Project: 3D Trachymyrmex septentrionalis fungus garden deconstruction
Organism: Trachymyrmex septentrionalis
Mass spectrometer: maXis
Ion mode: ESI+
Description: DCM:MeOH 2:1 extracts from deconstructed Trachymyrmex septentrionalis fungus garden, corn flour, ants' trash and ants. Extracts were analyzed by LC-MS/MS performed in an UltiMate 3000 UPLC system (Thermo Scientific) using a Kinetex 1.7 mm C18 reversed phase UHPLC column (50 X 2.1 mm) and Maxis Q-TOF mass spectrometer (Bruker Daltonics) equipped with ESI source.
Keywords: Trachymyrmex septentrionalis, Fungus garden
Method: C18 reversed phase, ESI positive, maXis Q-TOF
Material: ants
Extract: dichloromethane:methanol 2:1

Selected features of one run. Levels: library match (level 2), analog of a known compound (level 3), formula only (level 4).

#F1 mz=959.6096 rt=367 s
> moz:216.064 intensity:64 ann:C5H15NO6P+
> moz:308.295 intensity:66 ann:C20H38NO+
> moz:339.289 intensity:1000 ann:C21H39O3+
> moz:340.292 intensity:260
> moz:419.256 intensity:93
> moz:462.296 intensity:239
> moz:463.298 intensity:73
> moz:480.307 intensity:825
> moz:481.312 intensity:200
> moz:482.313 intensity:47
Assignment: The ion is C46H93N2O14P2+. Likely class: Glycerophospholipids.

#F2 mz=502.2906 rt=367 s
> moz:120.968 intensity:75 ann:C2H2O4P+
> moz:195.005 intensity:197
> moz:339.289 intensity:497
> moz:340.293 intensity:76
> moz:379.279 intensity:79
> moz:441.238 intensity:125 ann:C21H39NaO6P+ (loss of C2H7NO)
> moz:459.247 intensity:1000 ann:C21H41NaO7P+ (loss of C2H5N)
> moz:460.251 intensity:244
> moz:461.255 intensity:48
> moz:475.211 intensity:89
> moz:502.289 intensity:62 ann:precursor
Assignment: [M+Na]+ of LPE 18:1, C23H46NO7P; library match, given at the level the spectrum supports.

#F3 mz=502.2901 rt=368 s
> moz:109.106 intensity:41
> moz:120.967 intensity:112
> moz:145.998 intensity:60 ann:C2H6NNaO3P+
> moz:164.010 intensity:84 ann:C2H8NNaO4P+
> moz:176.996 intensity:73
> moz:184.070 intensity:40
> moz:195.002 intensity:143 ann:C3H9NaO6P+
> moz:254.996 intensity:43
> moz:339.289 intensity:513
> moz:340.291 intensity:140
> moz:379.277 intensity:99
> moz:441.237 intensity:110 ann:C21H39NaO6P+ (loss of C2H7NO)
> moz:442.239 intensity:66
> moz:459.247 intensity:1000 ann:C21H41NaO7P+ (loss of C2H5N)
> moz:460.248 intensity:200
> moz:461.261 intensity:84
> moz:502.283 intensity:95
Assignment: Level 3: C23H46NO7P | [M+Na]+ | LPE 18:1 or isomer.

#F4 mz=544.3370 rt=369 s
> moz:104.108 intensity:287 ann:C5H14NO+
> moz:146.983 intensity:226 ann:C2H5NaO4P+
> moz:339.289 intensity:220
> moz:340.292 intensity:45
> moz:485.263 intensity:1000 ann:C23H43NaO7P+ (loss of C3H9N)
> moz:486.266 intensity:240
> moz:487.266 intensity:47
> moz:544.338 intensity:88 ann:precursor
Assignment: C26H52NNaO7P+; most likely C26H52NO7P as [M+Na]+. No structure assigned. Likely class: Glycerophospholipids.

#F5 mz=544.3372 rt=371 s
> moz:104.108 intensity:376 ann:C5H14NO+
> moz:146.983 intensity:265 ann:C2H5NaO4P+
> moz:339.288 intensity:273 ann:C19H40NaO3+
> moz:340.289 intensity:54
> moz:441.240 intensity:44 ann:C21H39NaO6P+ (loss of C5H13NO)
> moz:485.263 intensity:1000 ann:C23H43NaO7P+ (loss of C3H9N)
> moz:486.267 intensity:233
> moz:544.334 intensity:75 ann:precursor
Assignment: The ion is C26H52NNaO7P+. Likely class: Glycerophospholipids.

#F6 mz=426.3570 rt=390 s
> moz:95.086 intensity:25 ann:C7H11+
> moz:97.103 intensity:23
> moz:109.102 intensity:25 ann:C8H13+
> moz:121.104 intensity:25
> moz:129.080 intensity:27
> moz:135.118 intensity:52 ann:C10H15+
> moz:144.103 intensity:266 ann:C7H14NO2+
> moz:149.133 intensity:44 ann:C11H17+
> moz:247.243 intensity:55 ann:C18H31+ (loss of C7H17NO4)
> moz:255.158 intensity:23 ann:C14H23O4+ (loss of C11H25N)
> moz:265.254 intensity:65 ann:C18H33O+ (loss of C7H15NO3)
> moz:269.175 intensity:30 ann:C15H25O4+ (loss of C10H23N)
> moz:283.188 intensity:49
> moz:297.205 intensity:43
> moz:311.221 intensity:26 ann:C18H31O4+ (loss of C7H17N)
> moz:367.286 intensity:103 ann:C22H39O4+ (loss of C3H9N)
> moz:368.290 intensity:28
> moz:426.358 intensity:1000 ann:precursor
Assignment: The ion is C25H48NO4+.

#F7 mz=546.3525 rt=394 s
> moz:104.109 intensity:296
> moz:146.982 intensity:311 ann:C2H5NaO4P+
> moz:184.074 intensity:94
> moz:341.304 intensity:238 ann:C21H41O3+
> moz:342.307 intensity:77
> moz:487.280 intensity:1000 ann:C23H45NaO7P+ (loss of C3H9N)
> moz:488.283 intensity:251
> moz:546.357 intensity:89 ann:precursor
Assignment: Level 3: C26H54NO7P | [M+Na]+ | LPC 18:0 or isomer.

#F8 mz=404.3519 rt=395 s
> moz:123.045 intensity:62 ann:C7H7O2+
> moz:131.049 intensity:148 ann:C9H7O+
> moz:131.087 intensity:54
> moz:137.059 intensity:154 ann:C8H9O2+
> moz:145.066 intensity:220 ann:C10H9O+
> moz:149.061 intensity:1000 ann:C9H9O2+
> moz:150.064 intensity:106
> moz:151.076 intensity:549 ann:C9H11O2+
> moz:152.081 intensity:75
> moz:159.082 intensity:211 ann:C11H11O+
> moz:163.076 intensity:646 ann:C10H11O2+
> moz:164.080 intensity:67
> moz:177.092 intensity:276 ann:C11H13O2+
> moz:191.107 intensity:58 ann:C12H15O2+
> moz:387.324 intensity:133 ann:C26H43O2+ (loss of NH3)
> moz:388.328 intensity:52
> moz:404.353 intensity:250 ann:precursor
Assignment: The ion is C26H46NO2+. Likely class: Carboxylic acids and derivatives.

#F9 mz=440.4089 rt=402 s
> moz:102.093 intensity:148
> moz:283.263 intensity:766 ann:C18H35O2+ (loss of C9H19NO)
> moz:284.266 intensity:143
> moz:300.291 intensity:154 ann:C18H38NO2+ (loss of C9H16O)
> moz:340.321 intensity:1000 ann:C21H42NO2+ (loss of C6H12O)
> moz:341.324 intensity:211
> moz:440.410 intensity:337 ann:precursor
Assignment: C27H54NO3+; most likely C27H53NO3 as [M+H]+. No structure assigned.
Chance of each structure for C27H53NO3 [M+H]+: CCCCCCCCCCCCCCCC(=O)OCCN1C(C)(C)CC(O)CC1(C)C (in silico), p=0.20 | not listed, p=0.80

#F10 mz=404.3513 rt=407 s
> moz:105.072 intensity:83
> moz:123.043 intensity:125 ann:C7H7O2+
> moz:123.118 intensity:103 ann:C9H15+
> moz:131.086 intensity:66 ann:C10H11+
> moz:133.071 intensity:60
> moz:136.062 intensity:353
> moz:137.062 intensity:187
> moz:145.079 intensity:77
> moz:149.061 intensity:1000 ann:C9H9O2+
> moz:150.063 intensity:99
> moz:151.076 intensity:524 ann:C9H11O2+
> moz:152.081 intensity:140
> moz:159.084 intensity:62
> moz:163.077 intensity:183 ann:C10H11O2+
> moz:177.091 intensity:232 ann:C11H13O2+
> moz:202.117 intensity:76
> moz:402.320 intensity:287
> moz:404.355 intensity:234 ann:precursor
Assignment: The ion is C26H46NO2+.

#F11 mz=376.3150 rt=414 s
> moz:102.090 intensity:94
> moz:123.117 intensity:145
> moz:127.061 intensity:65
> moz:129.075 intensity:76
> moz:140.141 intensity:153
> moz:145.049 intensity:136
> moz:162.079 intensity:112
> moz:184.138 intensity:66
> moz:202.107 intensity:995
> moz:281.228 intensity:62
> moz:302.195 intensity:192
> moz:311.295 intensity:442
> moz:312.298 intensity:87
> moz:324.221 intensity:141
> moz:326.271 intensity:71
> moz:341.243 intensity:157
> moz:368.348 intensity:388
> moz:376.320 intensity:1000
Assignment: Unassigned.

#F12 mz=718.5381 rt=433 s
> moz:109.104 intensity:50
> moz:184.074 intensity:1000 ann:C5H15NO4P+
> moz:185.079 intensity:82
> moz:186.081 intensity:42
> moz:239.237 intensity:47 ann:C16H31O+
> moz:265.249 intensity:43
> moz:339.288 intensity:46
> moz:577.524 intensity:353 ann:C37H69O4+ (loss of C2H8NO4P)
> moz:578.528 intensity:104
> moz:599.497 intensity:54
> moz:621.478 intensity:41
> moz:621.508 intensity:41
Assignment: The ion is C39H77NO8P+.

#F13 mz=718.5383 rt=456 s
> moz:135.118 intensity:42 ann:C10H15+
> moz:184.073 intensity:1000 ann:C5H15NO4P+
> moz:185.080 intensity:72
> moz:265.255 intensity:55 ann:C18H33O+
> moz:282.276 intensity:48
> moz:575.498 intensity:63
> moz:577.520 intensity:570 ann:C37H69O4+ (loss of C2H8NO4P)
> moz:578.526 intensity:246 ann:C33H73NO4P+ (loss of C6H4O4)
> moz:579.524 intensity:65
> moz:599.505 intensity:57
> moz:600.503 intensity:42 ann:C38H66NO4+ (loss of CH11O4P)
> moz:621.485 intensity:107 ann:C34H70O7P+ (loss of C5H7NO)
Assignment: The ion is C39H77NO8P+. Likely class: Glycerophospholipids.

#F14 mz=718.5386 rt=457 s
> moz:121.103 intensity:91
> moz:123.115 intensity:41
> moz:184.073 intensity:1000 ann:C5H15NO4P+
> moz:185.079 intensity:51
> moz:239.234 intensity:80
> moz:263.238 intensity:43 ann:C18H31O+
> moz:265.250 intensity:64
> moz:308.292 intensity:69
> moz:313.272 intensity:63
> moz:339.292 intensity:46 ann:C21H39O3+
> moz:575.511 intensity:96
> moz:576.513 intensity:47
> moz:577.521 intensity:625 ann:C37H69O4+ (loss of C2H8NO4P)
> moz:578.521 intensity:229
> moz:600.510 intensity:56 ann:C35H71NO4P+ (loss of C4H6O4)
> moz:621.481 intensity:129
> moz:622.495 intensity:64
Assignment: The ion is C39H77NO8P+.

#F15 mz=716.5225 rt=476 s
> moz:123.118 intensity:42 ann:C9H15+
> moz:184.074 intensity:122 ann:C5H15NO4P+
> moz:239.237 intensity:100 ann:C16H31O+
> moz:263.237 intensity:91 ann:C18H31O+
> moz:282.281 intensity:46 ann:C18H36NO+
> moz:306.278 intensity:57
> moz:313.271 intensity:53
> moz:575.503 intensity:1000 ann:C37H67O4+ (loss of C2H8NO4P)
> moz:576.506 intensity:382
> moz:577.516 intensity:175
> moz:578.519 intensity:48
Assignment: The ion is C39H75NO8P+.

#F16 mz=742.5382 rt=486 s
> moz:120.968 intensity:85 ann:C2H2O4P+
> moz:121.101 intensity:76 ann:C9H13+
> moz:135.119 intensity:106
> moz:164.012 intensity:82 ann:C4H7NO4P+
> moz:184.075 intensity:573
> moz:263.237 intensity:132 ann:C18H31O+
> moz:265.253 intensity:151 ann:C18H33O+
> moz:306.282 intensity:94 ann:C20H36NO+
> moz:308.292 intensity:109
> moz:337.270 intensity:96
> moz:339.293 intensity:90
> moz:575.502 intensity:149 ann:C37H67O4+ (loss of C4H10NO4P)
> moz:576.503 intensity:115 ann:C36H66NO4+ (loss of C5H11O4P)
> moz:599.506 intensity:75 ann:C39H67O4+ (loss of C2H10NO4P)
> moz:601.524 intensity:1000 ann:C39H69O4+ (loss of C2H8NO4P)
> moz:602.524 intensity:487
> moz:603.539 intensity:750 ann:C39H71O4+ (loss of C2H6NO4P)
> moz:604.540 intensity:172
Assignment: The ion is C41H77NO8P+. Likely class: Glycerophospholipids.

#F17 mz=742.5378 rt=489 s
> moz:109.103 intensity:83
> moz:123.118 intensity:70 ann:C9H15+
> moz:135.120 intensity:113
> moz:137.134 intensity:70 ann:C10H17+
> moz:164.011 intensity:142 ann:C4H7NO4P+
> moz:184.074 intensity:413 ann:C5H15NO4P+
> moz:263.237 intensity:123 ann:C18H31O+
> moz:265.252 intensity:204 ann:C18H33O+
> moz:306.282 intensity:97 ann:C20H36NO+
> moz:308.294 intensity:87 ann:C20H38NO+
> moz:337.276 intensity:71 ann:C21H37O3+
> moz:339.291 intensity:78 ann:C21H39O3+
> moz:575.498 intensity:117
> moz:576.507 intensity:94
> moz:601.516 intensity:1000
> moz:602.520 intensity:519
> moz:603.534 intensity:647 ann:C39H71O4+ (loss of C2H6NO4P)
> moz:604.534 intensity:206 ann:C38H70NO4+ (loss of C3H7O4P)
Assignment: The ion is C41H77NO8P+. Likely class: Glycerophospholipids.

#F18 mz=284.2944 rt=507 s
> moz:95.088 intensity:12
> moz:97.104 intensity:20
> moz:98.100 intensity:13
> moz:112.113 intensity:12 ann:C7H14N+ (loss of C11H24O)
> moz:154.159 intensity:8 ann:C10H20N+ (loss of C8H18O)
> moz:196.205 intensity:14
> moz:210.228 intensity:11
> moz:224.236 intensity:11 ann:C15H30N+ (loss of C3H8O)
> moz:238.253 intensity:13 ann:C16H32N+ (loss of C2H6O)
> moz:252.264 intensity:9
> moz:266.250 intensity:8
> moz:266.284 intensity:176 ann:C18H36N+ (loss of H2O)
> moz:267.287 intensity:44
> moz:284.295 intensity:1000 ann:precursor
Assignment: C18H38NO+; most likely C18H37NO as [M+H]+. No structure assigned.
Chance of each structure for C18H37NO [M+H]+: N-octadecylidenehydroxylamine, CCCCCCCCCCCCCCCCCC=NO, p=0.32 | N-octadecan-2-ylidenehydroxylamine, CCCCCCCCCCCCCCCCC(C)=NO, p=0.13 | not listed, p=0.55

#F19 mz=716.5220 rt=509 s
> moz:123.118 intensity:59 ann:C9H15+
> moz:184.075 intensity:132 ann:C5H15NO4P+
> moz:239.238 intensity:149 ann:C16H31O+
> moz:263.238 intensity:97 ann:C18H31O+
> moz:306.277 intensity:58
> moz:313.277 intensity:56
> moz:337.273 intensity:47 ann:C21H37O3+
> moz:575.502 intensity:1000 ann:C37H67O4+ (loss of C2H8NO4P)
> moz:576.506 intensity:439
> moz:577.514 intensity:160
> moz:578.515 intensity:47
> moz:599.503 intensity:43
Assignment: The ion is C39H75NO8P+.

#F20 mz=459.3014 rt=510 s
> moz:235.052 intensity:789 ann:C12H12O3P+
> moz:236.056 intensity:109
> moz:291.115 intensity:1000 ann:C16H20O3P+ (loss of C12H24)
> moz:292.117 intensity:162
> moz:347.177 intensity:809 ann:C20H28O3P+ (loss of C8H16)
> moz:348.180 intensity:164
> moz:403.239 intensity:49 ann:C24H36O3P+ (loss of C4H8)
Assignment: C28H44O3P+; most likely C28H43O3P as [M+H]+. No structure assigned.
Chance of each structure for C28H43O3P [M+H]+: bis(2,4-ditert-butylphenyl) hydrogen phosphite, CC(C)(C)c1ccc(OP(O)Oc2ccc(C(C)(C)C)cc2C(C)(C)C)c(C(C)(C)C)c1, p=0.49 | bis(3,5-ditert-butylphenyl) hydrogen phosphite, CC(C)(C)c1cc(OP(O)Oc2cc(C(C)(C)C)cc(C(C)(C)C)c2)cc(C(C)(C)C)c1, p=0.03 | bis(3,4-ditert-butylphenyl) hydrogen phosphite, CC(C)(C)c1ccc(OP(O)Oc2ccc(C(C)(C)C)c(C(C)(C)C)c2)cc1C(C)(C)C, p=0.03 | not listed, p=0.45

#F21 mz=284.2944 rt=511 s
> moz:95.088 intensity:15
> moz:97.103 intensity:17 ann:C7H13+ (loss of C11H25NO)
> moz:98.100 intensity:40
> moz:109.105 intensity:12
> moz:112.116 intensity:16
> moz:210.221 intensity:15 ann:C14H28N+ (loss of C4H10O)
> moz:238.253 intensity:20 ann:C16H32N+ (loss of C2H6O)
> moz:252.270 intensity:18 ann:C17H34N+ (loss of CH4O)
> moz:266.284 intensity:252 ann:C18H36N+ (loss of H2O)
> moz:267.289 intensity:48
> moz:284.295 intensity:1000 ann:precursor
Assignment: C18H38NO+; most likely C18H37NO as [M+H]+. No structure assigned.
Chance of each structure for C18H37NO [M+H]+: N-octadecylidenehydroxylamine, CCCCCCCCCCCCCCCCCC=NO, p=0.32 | N-octadecan-2-ylidenehydroxylamine, CCCCCCCCCCCCCCCCC(C)=NO, p=0.13 | not listed, p=0.55

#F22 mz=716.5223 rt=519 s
> moz:123.118 intensity:125 ann:C9H15+
> moz:133.101 intensity:57 ann:C10H13+
> moz:135.119 intensity:61
> moz:184.074 intensity:186 ann:C5H15NO4P+
> moz:239.237 intensity:127 ann:C16H31O+
> moz:263.237 intensity:87 ann:C18H31O+
> moz:282.279 intensity:65 ann:C18H36NO+
> moz:306.279 intensity:101 ann:C20H36NO+
> moz:313.278 intensity:65
> moz:337.277 intensity:52
> moz:575.504 intensity:1000 ann:C37H67O4+ (loss of C2H8NO4P)
> moz:576.506 intensity:382
> moz:577.517 intensity:195
> moz:578.524 intensity:62
> moz:599.505 intensity:128
> moz:600.496 intensity:42
> moz:621.486 intensity:76 ann:C34H70O7P+ (loss of C5H5NO)
> moz:622.499 intensity:43 ann:C37H69NO4P+ (loss of C2H6O4)
Assignment: The ion is C39H75NO8P+.

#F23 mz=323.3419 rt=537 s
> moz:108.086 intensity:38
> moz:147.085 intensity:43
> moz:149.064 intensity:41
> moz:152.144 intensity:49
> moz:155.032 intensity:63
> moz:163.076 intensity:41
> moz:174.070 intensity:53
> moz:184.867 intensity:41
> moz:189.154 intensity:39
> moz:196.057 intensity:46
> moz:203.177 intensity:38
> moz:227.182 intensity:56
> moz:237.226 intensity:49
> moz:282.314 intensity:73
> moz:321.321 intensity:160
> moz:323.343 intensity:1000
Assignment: Unknown.

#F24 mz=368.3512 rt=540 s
> moz:102.092 intensity:45 ann:C5H12NO+
> moz:109.104 intensity:41
> moz:145.104 intensity:49
> moz:147.116 intensity:45 ann:C11H15+
> moz:149.134 intensity:71
> moz:282.316 intensity:1000 ann:C19H40N+ (loss of C4H6O2)
> moz:283.315 intensity:131
> moz:312.323 intensity:44
> moz:312.363 intensity:74 ann:C21H46N+ (loss of C2O2)
> moz:326.343 intensity:168 ann:C21H44NO+ (loss of C2H2O)
> moz:366.375 intensity:55
Assignment: The ion is C23H46NO2+.

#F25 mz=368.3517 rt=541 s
> moz:282.315 intensity:1000 ann:C19H40N+ (loss of C4H6O2)
> moz:283.319 intensity:172
> moz:308.334 intensity:46 ann:C21H42N+ (loss of C2H4O2)
> moz:312.330 intensity:40
> moz:326.342 intensity:129 ann:C21H44NO+ (loss of C2H2O)
Assignment: The ion is C23H46NO2+.

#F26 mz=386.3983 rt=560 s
> moz:282.315 intensity:806 ann:C19H40N+ (loss of C5H12O2)
> moz:283.317 intensity:107
> moz:284.331 intensity:1000 ann:C19H42N+ (loss of C5H10O2)
> moz:285.336 intensity:125
> moz:300.327 intensity:898 ann:C19H42NO+ (loss of C5H10O)
> moz:301.329 intensity:169
> moz:338.378 intensity:41 ann:C23H48N+ (loss of CH4O2)
> moz:368.389 intensity:206 ann:C24H50NO+ (loss of H2O)
Assignment: C24H52NO2+; most likely C24H51NO2 as [M+H]+. No structure assigned.

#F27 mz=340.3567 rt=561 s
> moz:95.087 intensity:8 ann:C7H11+
> moz:97.103 intensity:13
> moz:98.100 intensity:13
> moz:111.119 intensity:10
> moz:294.313 intensity:7
> moz:322.346 intensity:124 ann:C22H44N+ (loss of H2O)
> moz:323.349 intensity:40
> moz:338.342 intensity:11
> moz:340.356 intensity:1000 ann:precursor
Assignment: C22H46NO+; most likely C22H45NO as [M+H]+. No structure assigned.
Chance of each structure for C22H45NO [M+H]+: 2-[[(Z)-icos-11-enyl]amino]ethanol, CCCCCCCCC=CCCCCCCCCCCNCCO, p=0.28 | 3-(nonadec-1-enylamino)propan-1-ol, CCCCCCCCCCCCCCCCCC=CNCCCO, p=0.06 | CCCCCCCCCCCCCCCCC1CCC(O)C(C)N1 (in silico), p=0.03 | not listed, p=0.63

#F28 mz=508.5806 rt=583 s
> moz:254.248 intensity:13
> moz:256.299 intensity:35 ann:C17H38N+
> moz:282.275 intensity:8
> moz:284.333 intensity:16 ann:C19H42N+
> moz:463.397 intensity:5
> moz:506.561 intensity:7
> moz:508.581 intensity:1000 ann:precursor
Assignment: The ion is C35H74N+. Likely class: Organonitrogen compounds.
Chance of each structure: N-hexadecyl-N-methyloctadecan-1-amine, CCCCCCCCCCCCCCCCCCN(C)CCCCCCCCCCCCCCCC as [M+H]+, p=0.13 | dimethyl-octadecyl-pentadecylazanium, CCCCCCCCCCCCCCCCCC[N+](C)(C)CCCCCCCCCCCCCCC as [M]+, p=0.12 | not listed, p=0.75

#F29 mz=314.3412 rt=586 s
> moz:156.175 intensity:42 ann:C10H22N+ (loss of C10H22O)
> moz:226.255 intensity:112 ann:C15H32N+ (loss of C5H12O)
> moz:254.286 intensity:49 ann:C17H36N+ (loss of C3H8O)
> moz:282.316 intensity:1000 ann:C19H40N+ (loss of CH4O)
> moz:283.318 intensity:232
> moz:314.342 intensity:113
Assignment: C20H44NO+; most likely C20H43NO as [M+H]+. No structure assigned.
